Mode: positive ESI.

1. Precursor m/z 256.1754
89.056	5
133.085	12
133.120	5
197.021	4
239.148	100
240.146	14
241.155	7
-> [M+NH4]+ of C10H22O6: pentaethylene glycol, OCCOCCOCCOCCOCCO. Class: Organooxygen compounds. Retention time: 1.9 min.
Chance of each structure for C10H22O6 [M+NH4]+: 0.90 pentaethylene glycol, OCCOCCOCCOCCOCCO; 0.10 other
Peak formulas, by exact mass: 133.085: C6H13O3+ (piece *CCOCCOCCO); 239.148: C10H23O6+ (NH3 lost); 240.146: C9H22NO6+ (CH4 lost)

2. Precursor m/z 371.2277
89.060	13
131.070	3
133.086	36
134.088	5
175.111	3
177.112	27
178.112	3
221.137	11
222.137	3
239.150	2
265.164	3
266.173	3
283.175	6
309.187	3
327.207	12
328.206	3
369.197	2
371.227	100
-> Ion formula C16H35O9+; adduct and structure open. Class: Organooxygen compounds. Retention time: 2.5 min.
Peak formulas, by exact mass: 89.060: C4H9O2+; 131.070: C6H11O3+; 133.086: C6H13O3+; 175.111: C12H15O+; 177.112: C8H17O4+; 221.137: C10H21O5+; 239.150: C10H23O6+; 265.164: C12H25O6+; 283.175: C12H27O7+ (C4H8O2 lost); 309.187: C14H29O7+ (C2H6O2 lost); 371.227: precursor

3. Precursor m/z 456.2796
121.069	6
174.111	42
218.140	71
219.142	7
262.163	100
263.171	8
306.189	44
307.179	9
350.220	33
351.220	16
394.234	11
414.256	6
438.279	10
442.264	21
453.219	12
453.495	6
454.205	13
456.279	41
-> Ion formula C20H42NO10+; adduct and structure open. This ion alone may not settle the call. Retention time: 2.6 min.
Peak formulas, by exact mass: 174.111: C8H16NO3+; 218.140: C10H20NO4+; 262.163: C12H24NO5+; 306.189: C14H28NO6+; 350.220: C16H32NO7+; 442.264: C19H40NO10+ (CH2 lost); 456.279: precursor

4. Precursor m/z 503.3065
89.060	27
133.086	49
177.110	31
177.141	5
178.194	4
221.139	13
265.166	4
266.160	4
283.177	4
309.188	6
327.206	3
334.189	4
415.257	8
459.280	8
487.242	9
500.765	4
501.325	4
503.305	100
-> Ion formula C22H47O12+; adduct and structure open. Class: Organooxygen compounds. Retention time: 2.8 min.
Peak formulas, by exact mass: 89.060: C4H9O2+; 133.086: C6H13O3+; 177.110: C8H17O4+; 221.139: C10H21O5+; 265.166: C12H25O6+; 283.177: C12H27O7+; 309.188: C14H29O7+; 415.257: C18H39O10+ (C4H8O2 lost); 459.280: C20H43O11+ (C2H4O lost); 503.305: precursor

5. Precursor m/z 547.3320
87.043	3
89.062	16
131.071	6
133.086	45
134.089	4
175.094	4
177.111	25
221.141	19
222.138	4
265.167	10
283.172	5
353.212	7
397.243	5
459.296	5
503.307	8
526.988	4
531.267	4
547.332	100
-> Ion formula C24H51O13+; adduct and structure open. Retention time: 2.9 min.
Peak formulas, by exact mass: 87.043: C4H7O2+; 131.071: C6H11O3+; 133.086: C6H13O3+; 177.111: C8H17O4+; 221.141: C10H21O5+; 265.167: C12H25O6+; 397.243: C18H37O9+; 503.307: C22H47O12+ (C2H4O lost); 547.332: precursor

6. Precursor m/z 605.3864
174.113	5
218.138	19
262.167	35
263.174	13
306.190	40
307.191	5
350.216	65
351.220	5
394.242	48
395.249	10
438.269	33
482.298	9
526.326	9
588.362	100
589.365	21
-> Ion formula C26H57N2O13+; adduct and structure open. This ion alone may not settle the call. Retention time: 2.9 min.
Peak formulas, by exact mass: 174.113: C8H16NO3+; 218.138: C10H20NO4+; 262.167: C12H24NO5+; 263.174: C15H23N2O2+; 306.190: C14H28NO6+; 526.326: C24H48NO11+ (C2H9NO2 lost); 588.362: C26H54NO13+ (NH3 lost)

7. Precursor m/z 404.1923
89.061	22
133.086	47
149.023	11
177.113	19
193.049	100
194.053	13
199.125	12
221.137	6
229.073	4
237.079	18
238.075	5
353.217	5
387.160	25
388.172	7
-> Ion C18H30NO9+, likely [M+NH4]+ of C18H26O9; structure open. Class: Benzene and substituted derivatives. Retention time: 3.3 min.
Chance of each structure for C18H26O9 [M+NH4]+: 0.13 O=C(O)c1ccccc1C(=O)OCCOCCOCCOCCOCCO (in silico); 0.87 other
Peak formulas, by exact mass: 89.061: C4H9O2+; 133.086: C6H13O3+; 149.023: C8H5O3+; 177.113: C8H17O4+; 193.049: C10H9O4+; 221.137: C10H21O5+; 229.073: C10H13O6+

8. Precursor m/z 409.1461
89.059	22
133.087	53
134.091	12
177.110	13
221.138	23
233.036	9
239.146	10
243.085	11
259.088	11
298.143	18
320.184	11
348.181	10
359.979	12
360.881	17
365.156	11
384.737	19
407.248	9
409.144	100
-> Ion C18H26NaO9+, likely [M+Na]+ of C18H26O9; structure open. Class: Benzene and substituted derivatives. This ion alone may not settle the call. Retention time: 3.3 min.
Peak formulas, by exact mass: 89.059: C4H9O2+; 133.087: C6H13O3+; 177.110: C8H17O4+; 221.138: C10H21O5+; 239.146: C10H23O6+; 365.156: C17H26NaO7+ (CO2 lost); 409.144: precursor

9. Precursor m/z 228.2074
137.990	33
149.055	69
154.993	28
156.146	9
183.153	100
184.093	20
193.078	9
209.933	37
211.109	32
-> Unassigned. Retention time: 3.3 min.

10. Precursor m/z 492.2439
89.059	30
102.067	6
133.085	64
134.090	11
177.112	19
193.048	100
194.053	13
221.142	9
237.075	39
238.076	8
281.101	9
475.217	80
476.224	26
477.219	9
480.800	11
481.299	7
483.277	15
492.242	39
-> Ion C22H38NO11+, likely [M+NH4]+ of C22H34O11; structure open. Class: Benzene and substituted derivatives. Retention time: 3.4 min.
Chance of each structure for C22H34O11 [M+NH4]+: 0.12 O=C(O)c1ccccc1C(=O)OCCOCCOCCOCCOCCOCCOCCO (in silico); 0.88 other
Peak formulas, by exact mass: 89.059: C4H9O2+; 133.085: C6H13O3+; 177.112: C8H17O4+; 193.048: C10H9O4+; 237.075: C12H13O5+; 475.217: C22H35O11+ (NH3 lost); 492.242: precursor

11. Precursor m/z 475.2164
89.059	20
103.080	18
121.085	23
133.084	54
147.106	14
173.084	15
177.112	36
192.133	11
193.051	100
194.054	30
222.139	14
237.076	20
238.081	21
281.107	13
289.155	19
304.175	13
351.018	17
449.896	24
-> Ion formula C22H35O11+; adduct and structure open. This ion alone may not settle the call. Retention time: 3.4 min.
Peak formulas, by exact mass: 89.059: C4H9O2+; 121.085: C5H13O3+; 177.112: C8H17O4+; 193.051: C10H9O4+; 237.076: C12H13O5+

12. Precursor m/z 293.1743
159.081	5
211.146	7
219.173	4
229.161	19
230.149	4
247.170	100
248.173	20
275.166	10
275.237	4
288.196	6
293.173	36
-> Ion C17H25O4+, likely [M+H]+ of C17H24O4; structure open. Retention time: 3.8 min.
Peak formulas, by exact mass: 159.081: C11H11O+; 211.146: C16H19+ (CH6O4 lost); 219.173: C15H23O+ (C2H2O3 lost); 229.161: C16H21O+ (CH2O2 + H2O lost); 247.170: C16H23O2+ (CH2O2 lost); 275.166: C17H23O3+ (H2O lost); 293.173: precursor

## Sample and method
Source: Homo sapiens
Acquired on: maXis
Preparation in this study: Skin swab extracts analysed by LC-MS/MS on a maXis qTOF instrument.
Sample: material: skin swab extract
Data set: skin swabs
MassIVE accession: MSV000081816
